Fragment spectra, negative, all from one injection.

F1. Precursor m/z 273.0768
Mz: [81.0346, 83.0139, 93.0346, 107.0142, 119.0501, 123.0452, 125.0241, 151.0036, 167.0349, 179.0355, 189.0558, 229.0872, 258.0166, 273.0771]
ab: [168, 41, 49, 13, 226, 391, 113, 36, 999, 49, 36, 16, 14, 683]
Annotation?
Fragment formulas: 167.0349 C8H7O4-, 123.0452 C7H7O2-, 119.0501 C8H7O-, 81.0346 C5H5O-. phloretin, C15H14O5, [M-H]-, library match (level 2). SMILES O=C(CCc1ccc(O)cc1)c1c(O)cc(O)cc1O A positional isomer or stereoisomer could give the same spectrum. (Phenylpropanoids and polyketides > Linear 1,3-diarylpropanoids). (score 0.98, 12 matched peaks). CE 27.5.

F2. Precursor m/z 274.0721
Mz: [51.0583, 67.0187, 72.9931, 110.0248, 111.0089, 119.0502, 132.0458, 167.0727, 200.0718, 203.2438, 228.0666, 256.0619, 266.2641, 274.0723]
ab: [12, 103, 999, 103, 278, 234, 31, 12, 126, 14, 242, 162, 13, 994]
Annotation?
Fragment formulas: 256.0619 C14H10NO4-, 228.0666 C13H10NO3-, 200.0718 C12H10NO2-, 119.0502 C8H7O-, 111.0089 C5H3O3-, 72.9931 C2HO3-. Composition C14H12NO5-; not identified further. CE 27.5.

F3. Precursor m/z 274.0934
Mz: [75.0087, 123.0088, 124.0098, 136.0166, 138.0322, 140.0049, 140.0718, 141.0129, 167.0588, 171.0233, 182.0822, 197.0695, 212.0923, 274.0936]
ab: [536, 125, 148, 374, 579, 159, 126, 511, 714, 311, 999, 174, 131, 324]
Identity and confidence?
Assigned ions: 212.0923 C10H14NO4-, 182.0822 C9H12NO3-, 75.0087 C2H3O3-. Likely formula C11H17NO7 ([M-H]-, ion C11H16NO7-). CE 27.5.

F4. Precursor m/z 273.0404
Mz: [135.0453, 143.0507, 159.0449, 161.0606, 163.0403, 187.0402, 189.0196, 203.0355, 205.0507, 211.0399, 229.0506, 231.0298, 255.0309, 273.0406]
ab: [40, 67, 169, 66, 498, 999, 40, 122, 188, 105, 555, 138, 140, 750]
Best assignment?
Assigned ions: 231.0298 C12H7O5-, 229.0506 C13H9O4-, 211.0399 C13H7O3-, 203.0355 C11H7O4-, 187.0402 C11H7O3-, 159.0449 C10H7O2-. Composition C14H9O6-; not identified further. CE 27.5.

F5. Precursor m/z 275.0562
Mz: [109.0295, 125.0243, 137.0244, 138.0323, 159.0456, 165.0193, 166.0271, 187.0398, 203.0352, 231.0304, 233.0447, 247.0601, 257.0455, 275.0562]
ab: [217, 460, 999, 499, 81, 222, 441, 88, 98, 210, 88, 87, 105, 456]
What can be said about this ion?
Peaks explained: 165.0193 C8H5O4-, 137.0244 C7H5O3-, 125.0243 C6H5O3-. Composition C14H11O6-; not identified further. CE 27.5.

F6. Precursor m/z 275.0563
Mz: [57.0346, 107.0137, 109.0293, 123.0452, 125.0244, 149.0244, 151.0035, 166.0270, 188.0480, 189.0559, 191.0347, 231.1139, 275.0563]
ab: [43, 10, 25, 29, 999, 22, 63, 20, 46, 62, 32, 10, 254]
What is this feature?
Peaks explained: 189.0559 C11H9O3-, 125.0244 C6H5O3-, 57.0346 C3H5O-. Composition C14H11O6-; not identified further. CE 27.5.

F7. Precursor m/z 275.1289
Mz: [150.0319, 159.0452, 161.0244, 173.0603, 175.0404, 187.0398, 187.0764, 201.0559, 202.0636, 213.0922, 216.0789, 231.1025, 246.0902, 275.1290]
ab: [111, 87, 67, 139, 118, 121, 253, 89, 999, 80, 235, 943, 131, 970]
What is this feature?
Likely formula C16H20O4 ([M-H]-, ion C16H19O4-). CE 27.5.
Chance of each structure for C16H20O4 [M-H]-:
  CC1CCC2C(O1)c1cc(O)c(C=O)cc1OC2(C)C 19%
  not listed 81%

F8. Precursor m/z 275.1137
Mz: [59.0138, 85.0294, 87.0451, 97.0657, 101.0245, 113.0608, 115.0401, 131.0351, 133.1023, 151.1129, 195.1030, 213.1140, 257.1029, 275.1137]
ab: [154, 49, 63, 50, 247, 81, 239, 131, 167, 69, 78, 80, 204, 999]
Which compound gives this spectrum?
Peaks explained: 115.0401 C5H7O3-, 101.0245 C4H5O3-. Likely formula C12H20O7 ([M-H]-, ion C12H19O7-). CE 27.5.

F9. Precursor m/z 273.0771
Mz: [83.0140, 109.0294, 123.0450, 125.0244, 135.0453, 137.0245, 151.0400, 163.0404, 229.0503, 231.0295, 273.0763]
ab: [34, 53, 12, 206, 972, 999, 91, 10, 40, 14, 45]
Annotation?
Assigned ions: 229.0503 C13H9O4-, 151.0400 C8H7O3-, 137.0245 C7H5O3-, 135.0453 C8H7O2-, 125.0244 C6H5O3-, 109.0294 C6H5O2-. Composition C15H13O5-; not identified further. CE 27.5.

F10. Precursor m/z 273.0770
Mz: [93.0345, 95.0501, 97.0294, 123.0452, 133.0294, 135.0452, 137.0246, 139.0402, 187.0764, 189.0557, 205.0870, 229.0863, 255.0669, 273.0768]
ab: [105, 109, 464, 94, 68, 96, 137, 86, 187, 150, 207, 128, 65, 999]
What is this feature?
Main product ions: 187.0764 C12H11O2-, 97.0294 C5H5O2-. C15H14O5, seen as [M-H]-. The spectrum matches Afzelechin, Oc1ccc(C2Oc3cc(O)cc(O)c3CC2O)cc1 (MSI level 2). CE 27.5.

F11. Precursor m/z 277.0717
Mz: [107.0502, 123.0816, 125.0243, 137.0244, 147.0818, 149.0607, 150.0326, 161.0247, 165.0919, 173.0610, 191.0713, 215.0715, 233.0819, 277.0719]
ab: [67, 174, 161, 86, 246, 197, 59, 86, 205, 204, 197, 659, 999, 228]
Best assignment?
Assigned ions: 233.0819 C13H13O4-, 215.0715 C13H11O3-, 173.0610 C11H9O2-, 147.0818 C10H11O-. Likely formula C14H14O6 ([M-H]-, ion C14H13O6-). CE 27.5.

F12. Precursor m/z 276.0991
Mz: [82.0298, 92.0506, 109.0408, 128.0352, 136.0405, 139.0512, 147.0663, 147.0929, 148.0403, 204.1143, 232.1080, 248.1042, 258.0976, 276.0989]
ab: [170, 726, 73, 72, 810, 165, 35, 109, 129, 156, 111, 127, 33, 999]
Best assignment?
Peaks explained: 204.1143 C11H14N3O-, 148.0403 C8H6NO2-, 139.0512 C6H7N2O2-, 136.0405 C7H6NO2-, 92.0506 C6H6N-, 82.0298 C4H4NO-. Composition C13H14N3O4-; not identified further. CE 27.5.

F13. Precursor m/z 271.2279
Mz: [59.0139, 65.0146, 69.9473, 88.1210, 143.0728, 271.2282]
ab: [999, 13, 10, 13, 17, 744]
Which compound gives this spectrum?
Composition C16H31O3-; not identified further. CE 27.5.

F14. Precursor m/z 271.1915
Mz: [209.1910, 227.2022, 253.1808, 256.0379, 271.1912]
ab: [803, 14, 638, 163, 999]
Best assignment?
Likely formula C15H28O4 ([M-H]-, ion C15H27O4-). CE 27.5.
Chance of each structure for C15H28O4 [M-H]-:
  Pentadecanedioic acid, O=C(O)CCCCCCCCCCCCCC(=O)O 46%
  2,6,10-trimethyldodecanedioic acid, CC(CCCC(C)CC(=O)O)CCCC(C)C(=O)O 4%
  not listed 50%

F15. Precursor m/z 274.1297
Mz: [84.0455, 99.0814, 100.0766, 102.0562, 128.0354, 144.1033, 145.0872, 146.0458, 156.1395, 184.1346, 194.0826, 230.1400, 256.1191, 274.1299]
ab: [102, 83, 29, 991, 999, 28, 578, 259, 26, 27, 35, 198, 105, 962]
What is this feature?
Main product ions: 146.0458 C5H8NO4-, 145.0872 C7H13O3-, 128.0354 C5H6NO3-, 102.0562 C4H8NO2-. Composition C12H20NO6-; not identified further. CE 27.5.

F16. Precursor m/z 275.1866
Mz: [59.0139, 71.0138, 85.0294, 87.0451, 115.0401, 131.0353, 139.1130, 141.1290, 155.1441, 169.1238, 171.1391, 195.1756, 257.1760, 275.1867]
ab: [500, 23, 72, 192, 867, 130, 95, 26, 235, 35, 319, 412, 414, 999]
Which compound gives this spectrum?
Peaks explained: 257.1760 C14H25O4-, 195.1756 C13H23O-, 171.1391 C10H19O2-, 155.1441 C10H19O-, 115.0401 C5H7O3-, 59.0139 C2H3O2-. Likely formula C14H28O5 ([M-H]-, ion C14H27O5-). Likely class: Fatty Acyls. CE 27.5.
Chance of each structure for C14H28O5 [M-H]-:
  CCCCCCCCC(O)C(O)C(O)CCC(=O)O (in silico) 12%
  not listed 88%

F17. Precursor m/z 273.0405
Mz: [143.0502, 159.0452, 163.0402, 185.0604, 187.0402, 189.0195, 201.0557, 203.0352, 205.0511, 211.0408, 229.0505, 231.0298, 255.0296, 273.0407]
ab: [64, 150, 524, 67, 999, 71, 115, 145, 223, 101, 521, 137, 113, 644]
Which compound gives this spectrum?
Peaks explained: 229.0505 C13H9O4-, 187.0402 C11H7O3-, 159.0452 C10H7O2-. Composition C14H9O6-; not identified further. CE 27.5.

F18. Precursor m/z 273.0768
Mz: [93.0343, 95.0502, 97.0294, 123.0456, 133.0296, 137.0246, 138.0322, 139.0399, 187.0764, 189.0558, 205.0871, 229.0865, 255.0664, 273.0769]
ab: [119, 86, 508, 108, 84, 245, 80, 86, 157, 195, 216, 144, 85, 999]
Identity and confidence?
Assigned ions: 189.0558 C11H9O3-, 187.0764 C12H11O2-, 137.0246 C7H5O3-, 97.0294 C5H5O2-. [M-H]-, C15H14O5, Oc1ccc(C2Oc3cc(O)cc(O)c3CC2O)cc1, Afzelechin [level 2] A positional isomer or stereoisomer could give the same spectrum. CE 27.5.

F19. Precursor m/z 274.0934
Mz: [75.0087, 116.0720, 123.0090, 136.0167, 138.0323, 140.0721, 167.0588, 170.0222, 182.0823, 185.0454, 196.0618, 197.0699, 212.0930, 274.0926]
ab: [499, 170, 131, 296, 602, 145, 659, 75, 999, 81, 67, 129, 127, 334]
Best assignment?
Peaks explained: 182.0823 C9H12NO3-, 116.0720 C5H10NO2-, 75.0087 C2H3O3-. Likely formula C11H17NO7 ([M-H]-, ion C11H16NO7-). CE 27.5.

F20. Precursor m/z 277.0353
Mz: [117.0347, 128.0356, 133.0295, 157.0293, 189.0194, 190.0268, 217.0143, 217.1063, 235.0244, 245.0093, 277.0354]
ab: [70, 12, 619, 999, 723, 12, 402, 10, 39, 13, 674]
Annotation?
Main product ions: 133.0295 C8H5O2-, 117.0347 C8H5O-. Composition C13H9O7-; not identified further. CE 27.5.

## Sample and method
Study organism: Taxus wallichiana var. chinensis
Acquired on: Q Exactive
Study: Reference metabolome of Taxus wallichiana var. chinensis, several tissues, redundant spectra removed
